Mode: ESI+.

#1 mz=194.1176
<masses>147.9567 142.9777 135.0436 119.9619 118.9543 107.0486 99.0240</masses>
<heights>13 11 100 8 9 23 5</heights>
<annotation>"" "" "C8H7O2+ loss of C3H9N" "" "" "C7H7O+ loss of C4H9NO" ""</annotation>
Call: Composition C11H16NO2+; not identified further. (p = 0.99). Retention time: 52 s.

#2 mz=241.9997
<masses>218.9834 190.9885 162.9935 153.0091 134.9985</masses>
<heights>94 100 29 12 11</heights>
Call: Unassigned. Retention time: 86 s.

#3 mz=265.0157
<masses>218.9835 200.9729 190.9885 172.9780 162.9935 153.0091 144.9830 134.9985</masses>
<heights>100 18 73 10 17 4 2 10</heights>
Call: No confident match or formula. Retention time: 87 s.

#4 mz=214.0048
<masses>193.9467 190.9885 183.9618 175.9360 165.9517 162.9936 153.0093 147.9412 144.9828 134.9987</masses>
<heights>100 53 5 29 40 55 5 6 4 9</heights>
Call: No confident match or formula. Retention time: 87 s.

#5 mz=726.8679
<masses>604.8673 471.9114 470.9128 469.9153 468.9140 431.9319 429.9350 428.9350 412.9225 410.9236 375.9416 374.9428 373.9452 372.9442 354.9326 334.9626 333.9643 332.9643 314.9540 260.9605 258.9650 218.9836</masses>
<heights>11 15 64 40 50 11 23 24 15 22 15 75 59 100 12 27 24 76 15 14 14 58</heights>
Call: No confident match or formula. Retention time: 87 s.

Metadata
Organism: Sorghum bicolor
Mass spectrometer: Orbitrap Fusion
Sample: method: HSS T3 reversed-phase LC, positive ESI, Orbitrap Fusion; material: root; strain: accession PI29
Data set: Sorghum Root Metabolomics
